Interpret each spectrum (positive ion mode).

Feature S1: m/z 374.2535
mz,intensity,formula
60.081,7,C3H10N+
85.028,6,C4H5O2+
135.117,12,C10H15+
144.102,2,C7H14NO2+
153.127,8,C10H17O+
171.138,8,C10H19O2+
195.138,2,C12H19O2+
213.076,2,
297.169,12,C16H25O5+ (loss of C3H11NO)
374.253,100,C19H36NO6+ precursor
Call: acylcarnitine; CAR 12:1;O2; C19H35NO6; [M+H]+. Eluted at 11.0 min.

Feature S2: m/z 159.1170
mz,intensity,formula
55.055,4,C4H7+
91.054,7,C7H7+ (loss of C5H8)
105.070,3,
115.054,2,
117.070,79,C9H9+ (loss of C3H6)
117.959,2,
131.085,13,C10H11+ (loss of C2H4)
131.118,5,
144.093,2,
159.117,100,C12H15+ precursor
Call: The ion is C12H15+. Possibly formed in the source. Eluted at 11.3 min.

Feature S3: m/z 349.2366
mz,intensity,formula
149.132,4,
161.096,7,
175.112,4,C12H15O+
253.195,18,C19H25+ (loss of C2H8O4)
271.205,54,C19H27O+ (loss of C2H6O3)
283.205,6,
295.205,11,C21H27O+ (loss of 3 H2O)
313.216,18,C21H29O2+ (loss of 2 H2O)
331.226,100,C21H31O3+ (loss of H2O)
349.237,41,C21H33O4+ precursor
Call: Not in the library, but it fragments like hydroxyprogesterone (CC(=O)C1(O)CCC2C3CCC4=CC(=O)CCC4(C)C3CCC21C) offset by +18.0106 = +H2O. (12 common, 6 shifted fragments) Ion formula C21H33O4+. The link is tentative. Eluted at 11.0 min.

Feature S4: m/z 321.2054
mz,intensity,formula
117.070,19,C9H9+
159.117,13,C12H15+
199.148,32,C15H19+
203.070,21,
204.074,44,
227.143,30,C16H19O+ (loss of C3H10O3)
239.179,40,C18H23+ (loss of CH6O4)
257.190,100,C18H25O+ (loss of CH2O2 + H2O)
285.185,47,C19H25O2+ (loss of 2 H2O)
303.195,13,C19H27O3+ (loss of H2O)
Call: Likely formula C19H28O4 ([M+H]+, ion C19H29O4+). Eluted at 11.3 min.

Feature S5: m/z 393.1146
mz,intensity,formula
107.085,3,
135.117,4,
147.117,3,
155.010,8,
181.011,3,
189.164,8,
199.021,8,C6H8NaO6+
216.099,4,
217.083,100,C11H14NaO3+
217.160,4,
Call: Likely formula C17H22O9 ([M+Na]+, ion C17H22NaO9+). Eluted at 11.2 min.

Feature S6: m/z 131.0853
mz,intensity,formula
71.929,2,
88.076,3,
91.054,20,C7H7+ (loss of C3H4)
97.009,2,
103.054,5,C8H7+ (loss of C2H4)
107.950,5,
116.062,3,C9H8+•
125.961,5,
129.070,3,
131.085,100,C10H11+ precursor
Call: The ion is C10H11+. Eluted at 11.3 min.

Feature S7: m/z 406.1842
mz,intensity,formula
86.096,3,
152.107,2,
189.055,14,C11H9O3+
230.119,1,
274.143,100,C16H20NO3+
406.186,26,C21H28NO7+ precursor
Call: Likely formula C21H27NO7 ([M+H]+, ion C21H28NO7+). Eluted at 11.0 min.
Possible structures for C21H27NO7 [M+H]+ (probability): O=C(C=CC=Cc1ccc(OC2OCC(O)C(O)C2O)c(O)c1)N1CCCCC1 (in silico) (0.09); O=C(C=CC=Cc1ccc(O)c(OC2OCC(O)C(O)C2O)c1)N1CCCCC1 (in silico) (0.08); other (0.83)

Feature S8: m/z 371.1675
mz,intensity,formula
81.070,3,C6H9+
95.085,1,
163.000,2,
177.126,1,
181.010,1,
195.136,71,C10H20NaO2+
199.021,10,C6H8NaO6+
217.032,21,C6H10NaO7+
353.157,3,C16H26NaO7+ (loss of H2O)
371.167,100,C16H28NaO8+ precursor
Call: Likely formula C16H28O8 ([M+Na]+, ion C16H28NaO8+). Eluted at 11.2 min.

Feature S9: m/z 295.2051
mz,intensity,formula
131.086,5,C10H11+
149.096,5,C10H13O+
157.101,4,C12H13+
169.101,7,C13H13+
195.117,6,C15H15+
213.127,11,C15H17O+ (loss of C6H10)
239.143,4,C17H19O+ (loss of C4H8)
267.210,4,C20H27+ (loss of CO)
277.195,22,C21H25+ (loss of H2O)
295.205,100,C21H27O+ precursor
Call: The ion is C21H27O+. Likely class: Steroids and steroid derivatives. Eluted at 11.2 min.

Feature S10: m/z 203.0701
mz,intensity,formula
143.049,3,C10H7O+ (loss of C2H4O2)
147.080,4,C10H11O+ (loss of C2O2)
147.116,3,
157.065,3,C11H9O+ (loss of CH2O2)
157.101,4,
161.060,6,C10H9O2+ (loss of C2H2O)
171.044,6,C11H7O2+ (loss of CH4O)
175.076,5,C11H11O2+ (loss of CO)
185.060,22,C12H9O2+ (loss of H2O)
203.070,100,C12H11O3+ precursor
Call: The ion is C12H11O3+. Eluted at 11.0 min.

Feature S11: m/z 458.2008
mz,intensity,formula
127.075,3,
141.018,9,C6H5O4+
151.075,100,C9H11O2+
159.029,3,
175.075,5,C11H11O2+
229.123,2,
247.133,67,C15H19O3+
265.143,52,C15H21O4+
291.086,3,
330.145,2,
Call: Likely formula C21H28O10 ([M+NH4]+, ion C21H32NO10+). Likely class: Organooxygen compounds. Eluted at 11.0 min.
Possible structures for C21H28O10 [M+NH4]+ (probability): gamma-CEHC glucuronide, Cc1c(OC2OC(C(=O)O)C(O)C(O)C2O)cc2c(c1C)OC(C)(CCC(=O)O)CC2 (0.45); other (0.55)

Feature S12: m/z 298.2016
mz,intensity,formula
60.081,9,C3H10N+
81.070,24,C6H9+
85.028,62,C4H5O2+
109.101,17,C8H13+
137.096,7,C9H13O+
144.102,4,C7H14NO2+
157.049,5,C7H9O4+
159.065,9,C7H11O4+
239.127,34,C13H19O4+ (loss of C3H9N)
298.201,100,C16H28NO4+ precursor
Call: Lipid: CAR 9:2 (C16H27NO4, [M+H]+). Double-bond position and branching are not determined. Eluted at 11.0 min.

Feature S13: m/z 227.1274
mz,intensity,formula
81.070,49,C6H9+
121.101,21,C9H13+
127.039,27,C6H7O3+
149.096,43,C10H13O+ (loss of C2H6O3)
163.112,23,C11H15O+ (loss of CH2O2 + H2O)
167.070,50,C9H11O3+ (loss of C3H8O)
167.107,22,C10H15O2+ (loss of C2H4O2)
184.100,42,
209.117,100,C12H17O3+ (loss of H2O)
227.124,27,
Call: Likely formula C12H18O4 ([M+H]+, ion C12H19O4+). Eluted at 11.3 min.

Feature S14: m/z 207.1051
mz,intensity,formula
55.018,6,C3H3O+
55.055,10,C4H7+
73.028,5,C3H5O2+
83.085,11,C6H11+
97.101,30,C7H13+
125.096,100,C8H13O+ (loss of CH6O2S)
143.107,29,C8H15O2+ (loss of CH4OS)
147.117,5,
165.055,6,
189.094,12,C9H17O2S+ (loss of H2O)
Call: Likely formula C9H18O3S ([M+H]+, ion C9H19O3S+). Eluted at 11.1 min.
Possible structures for C9H18O3S [M+H]+ (probability): C[S+]([O-])CCCCCCCC(=O)O (in silico) (0.12); other (0.88)

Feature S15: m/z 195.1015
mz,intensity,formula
81.070,26,C6H9+
93.070,32,C7H9+
107.049,27,C7H7O+ (loss of C4H8O2)
135.080,53,C9H11O+ (loss of C2H4O2)
135.117,100,
149.133,30,
154.062,96,C8H10O3+•
163.075,78,C10H11O2+ (loss of CH4O)
177.127,49,
195.102,33,C11H15O3+ precursor
Call: The ion is C11H15O3+. Eluted at 11.2 min.

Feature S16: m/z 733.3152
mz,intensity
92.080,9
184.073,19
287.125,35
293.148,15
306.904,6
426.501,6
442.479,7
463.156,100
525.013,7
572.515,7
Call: No confident match or formula. Eluted at 11.0 min.

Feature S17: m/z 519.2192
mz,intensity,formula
181.011,3,
199.021,33,C6H8NaO6+
343.188,100,C19H28NaO4+
519.220,30,C25H36NaO10+ precursor
Call: Likely formula C25H36O10 ([M+Na]+, ion C25H36NaO10+). Eluted at 11.3 min.

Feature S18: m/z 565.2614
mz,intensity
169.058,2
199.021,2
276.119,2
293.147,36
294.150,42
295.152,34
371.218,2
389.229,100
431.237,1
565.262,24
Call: Unassigned. Eluted at 11.0 min.

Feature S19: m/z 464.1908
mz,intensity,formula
84.081,2,
86.096,1,
112.076,2,
137.060,4,
152.107,2,
203.070,45,C12H11O3+
288.159,100,C17H22NO3+
464.191,16,C23H30NO9+ precursor
Call: The ion is C23H30NO9+. Likely class: Organooxygen compounds. Eluted at 11.3 min.

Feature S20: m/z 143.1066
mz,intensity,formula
55.055,83,C4H7+ (loss of C4H8O2)
69.070,16,C5H9+ (loss of C3H6O2)
81.070,12,C6H9+ (loss of C2H6O2)
83.085,75,C6H11+ (loss of C2H4O2)
97.008,11,
97.101,100,C7H13+ (loss of CH2O2)
107.085,14,C8H11+ (loss of 2 H2O)
120.024,48,
125.096,36,C8H13O+ (loss of H2O)
128.062,12,
Call: Likely formula C8H14O2 ([M+H]+, ion C8H15O2+). Eluted at 11.0 min.
Possible structures for C8H14O2 [M+H]+ (probability): CCCC1CCCC(=O)O1 (0.07); gamma-Octanolactone, CCCCC1CCC(=O)O1 (0.04); other (0.89)

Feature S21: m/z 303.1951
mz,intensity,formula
81.070,7,C6H9+
117.070,11,C9H9+
159.117,8,C12H15+
199.148,27,C15H19+
227.143,26,C16H19O+ (loss of C3H8O2)
239.179,31,C18H23+ (loss of CH2O2 + H2O)
245.154,13,C16H21O2+ (loss of C3H6O)
257.190,100,C18H25O+ (loss of CH2O2)
285.185,53,C19H25O2+ (loss of H2O)
303.195,51,C19H27O3+ precursor
Call: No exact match. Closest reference: parthenolide, C=C1C(=O)OC2C1CCC(C)=CCCC1(C)OC21 ([M+H]+ 249.1485), shifted by +54.0470 (+C4H6). 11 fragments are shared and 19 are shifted. Likely C19H26O3, observed as [M+H]+. The link is tentative. Eluted at 11.3 min.

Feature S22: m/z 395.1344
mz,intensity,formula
85.028,4,
141.018,10,C6H5O4+
145.101,7,C11H13+
173.096,8,C12H13O+
173.132,3,
191.107,100,C12H15O2+
203.182,2,
219.099,14,
219.137,4,
244.736,2,
Call: The ion is C19H23O9+. Eluted at 11.1 min.
Possible structures for C19H24O10 [M+H-H2O]+ (probability): CC(Cc1ccc(C(C)C(=O)OC2OC(C(=O)O)C(O)C(O)C2O)cc1)C(=O)O (0.30); other (0.70)

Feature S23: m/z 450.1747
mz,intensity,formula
86.096,3,
112.076,1,
189.054,20,C11H9O3+
274.143,100,C16H20NO3+
365.085,2,
450.176,15,C22H28NO9+ precursor
Call: Likely formula C22H27NO9 ([M+H]+, ion C22H28NO9+). Likely class: Organooxygen compounds. Eluted at 11.3 min.
Possible structures for C22H27NO9 [M+H]+ (probability): O=C(O)C1OC(Oc2cc(C=CC=CC(=O)N3CCCCC3)ccc2O)C(O)C(O)C1O (0.13); O=C(O)C1OC(Oc2ccc(C=CC=CC(=O)N3CCCCC3)cc2O)C(O)C(O)C1O (in silico) (0.12); other (0.75)

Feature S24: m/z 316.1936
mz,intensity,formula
81.070,30,C6H9+
85.028,41,C4H5O2+
85.101,76,C6H13+
121.101,33,C9H13+
161.132,71,C12H17+
175.148,38,C13H19+
185.132,28,C14H17+
203.144,34,C14H19O+
221.154,43,C14H21O2+ (loss of C2H9NOS)
299.167,100,C16H27O3S+ (loss of NH3)
Call: Tentative composition C16H30NO3S+. Eluted at 11.1 min.

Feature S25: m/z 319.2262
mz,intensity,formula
107.049,7,C7H7O+
113.059,27,C6H9O2+
165.091,7,C10H13O2+
191.106,12,C12H15O2+
234.034,10,
255.210,8,C19H27+ (loss of CH2O2 + H2O)
265.195,13,C20H25+ (loss of 3 H2O)
283.205,36,C20H27O+ (loss of 2 H2O)
301.215,23,C20H29O2+ (loss of H2O)
319.227,100,C20H31O3+ precursor
Call: The ion is C20H31O3+. Eluted at 11.2 min.

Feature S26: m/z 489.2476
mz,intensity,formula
133.101,31,C10H13+
253.195,17,C19H25+
267.210,11,C20H27+
277.195,24,C21H25+
283.205,18,C20H27O+
295.205,100,C21H27O+
313.216,90,C21H29O2+
459.237,12,C26H35O7+ (loss of CH2O)
471.237,19,C27H35O7+ (loss of H2O)
489.248,58,C27H37O8+ precursor
Call: The ion is C27H37O8+. Likely class: Steroids and steroid derivatives. Eluted at 11.2 min.

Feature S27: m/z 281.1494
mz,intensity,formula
133.065,85,C9H9O+
134.096,33,C9H12N+
148.112,65,C10H14N+
175.123,14,C11H15N2+
176.107,28,C11H14NO+
211.144,24,C11H19N2O2+ (loss of C3H2O2)
239.139,34,C12H19N2O3+ (loss of C2H2O)
253.154,100,C13H21N2O3+ (loss of CO)
263.107,25,
281.147,11,C14H21N2O4+ precursor
Call: Tentative composition C14H21N2O4+. Eluted at 11.1 min.

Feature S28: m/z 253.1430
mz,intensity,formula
69.070,31,C5H9+
83.060,28,
84.044,30,
125.096,21,C8H13O+
137.060,25,C8H9O2+
142.123,83,
175.112,20,C12H15O+ (loss of C2H6O3)
217.122,36,C14H17O2+ (loss of 2 H2O)
235.133,100,C14H19O3+ (loss of H2O)
253.142,48,C14H21O4+ precursor
Call: The ion is C14H21O4+. Eluted at 11.0 min.
Possible structures for C14H20O4 [M+H]+ (probability): CC1CCCCC2C(=O)C=CC(O)C2CC(=O)O1 (0.14); other (0.86)

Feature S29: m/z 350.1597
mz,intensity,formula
60.081,9,C3H10N+
85.028,100,C4H5O2+
125.023,40,C6H5O3+
144.102,6,C7H14NO2+
189.055,7,C11H9O3+
207.065,47,C11H11O4+
209.044,7,C10H9O5+
291.087,48,C15H15O6+ (loss of C3H9N)
291.120,7,
350.160,80,C18H24NO6+ precursor
Call: The ion is C18H24NO6+. Eluted at 11.1 min.

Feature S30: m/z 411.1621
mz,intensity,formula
184.073,2,
199.021,5,C6H8NaO6+
217.032,4,C6H10NaO7+
217.121,4,
217.157,2,
235.096,2,
235.130,100,C12H20NaO3+
235.168,5,C15H23O2+
393.227,2,
411.160,13,C18H28NaO9+ precursor
Call: Likely formula C18H28O9 ([M+Na]+, ion C18H28NaO9+). Eluted at 11.1 min.

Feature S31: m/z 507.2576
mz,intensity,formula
133.101,16,C10H13+
253.195,19,C19H25+
277.195,22,C21H25+
283.205,29,C20H27O+
295.205,100,C21H27O+
301.216,22,C20H29O2+
313.216,82,C21H29O2+
331.226,35,C21H31O3+
471.237,19,C27H35O7+ (loss of 2 H2O)
489.247,17,C27H37O8+ (loss of H2O)
Call: The ion is C27H39O9+. Likely class: Steroids and steroid derivatives. Eluted at 11.2 min.

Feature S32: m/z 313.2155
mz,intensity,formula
145.101,6,C11H13+
157.101,6,C12H13+
159.117,6,C12H15+
213.128,6,C15H17O+
253.195,15,C19H25+ (loss of C2H4O2)
267.210,10,C20H27+ (loss of CH2O2)
277.195,11,C21H25+ (loss of 2 H2O)
283.205,9,C20H27O+ (loss of CH2O)
295.205,46,C21H27O+ (loss of H2O)
313.216,100,C21H29O2+ precursor
Call: The ion is C21H29O2+. Eluted at 11.2 min.

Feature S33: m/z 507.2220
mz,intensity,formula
85.028,7,C4H5O2+
141.018,13,C6H5O4+
147.044,100,C9H7O2+
159.029,9,C6H7O5+
161.060,11,C10H9O2+
295.170,22,C20H23O2+
313.180,69,C20H25O3+
331.190,24,C20H27O4+
331.227,11,C21H31O3+
507.222,35,C26H35O10+ precursor
Call: The ion is C26H35O10+. Eluted at 10.9 min.

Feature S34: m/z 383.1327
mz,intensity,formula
81.034,9,C5H5O+
107.049,10,C7H7O+
137.060,2,
151.039,5,C8H7O3+
161.096,22,C11H13O+
163.111,4,
189.091,38,C12H13O2+
199.020,2,
207.081,3,
207.101,100,C12H15O3+
Call: Tentative composition C18H23O9+. Eluted at 11.2 min.

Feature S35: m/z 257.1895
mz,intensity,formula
81.070,6,C6H9+
97.065,7,C6H9O+
157.101,6,C12H13+
159.117,24,C12H15+ (loss of C6H10O)
161.132,8,C12H17+ (loss of C6H8O)
183.117,6,C14H15+ (loss of C4H10O)
197.132,11,C15H17+ (loss of C3H8O)
199.148,16,C15H19+ (loss of C3H6O)
239.179,37,C18H23+ (loss of H2O)
257.190,100,C18H25O+ precursor
Call: Level 3: related to the [M+H-H2O]+ ion of Dehydroepiandrosterone, CC12CCC3C(CC=C4CC(O)CCC43C)C1CCC2=O, with -CH2 (-14.0157 Da). (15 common, 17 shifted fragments) Ion formula C18H25O+. The link is tentative. Eluted at 11.3 min.

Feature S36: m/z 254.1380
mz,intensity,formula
55.055,8,C4H7+
84.044,17,C4H6NO+
97.101,15,C7H13+
102.055,12,C4H8NO2+
125.096,70,C8H13O+
130.050,100,C5H8NO3+
143.126,4,
180.138,8,C11H18NO+ (loss of C2H2O3)
226.143,5,C12H20NO3+ (loss of CO)
254.138,18,C13H20NO4+ precursor
Call: The ion is C13H20NO4+. Likely class: Carboxylic acids and derivatives. Eluted at 10.9 min.

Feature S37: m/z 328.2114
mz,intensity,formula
60.081,10,C3H10N+
79.054,1,
83.049,1,
85.028,16,C4H5O2+
107.086,2,
125.096,71,C8H13O+
144.102,3,
145.049,11,C6H9O4+
269.077,1,
328.211,100,C17H30NO5+ precursor
Call: Tentative composition C17H30NO5+. Eluted at 11.1 min.

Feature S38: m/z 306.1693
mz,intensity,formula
60.081,6,C3H10N+
85.028,100,C4H5O2+
126.022,2,
144.102,2,
145.065,22,C10H9O+
163.075,20,C10H11O2+
247.096,61,C14H15O4+ (loss of C3H9N)
306.170,68,C17H24NO4+ precursor
Call: The ion is C17H24NO4+. Eluted at 11.1 min.

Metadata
Sample origin: Homo sapiens
Treatment: smokers
Method: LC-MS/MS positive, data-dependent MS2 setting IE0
Material: urine
Title: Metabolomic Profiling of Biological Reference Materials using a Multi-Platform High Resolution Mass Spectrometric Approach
Keywords: Metabolomics, Biofluid
MassIVE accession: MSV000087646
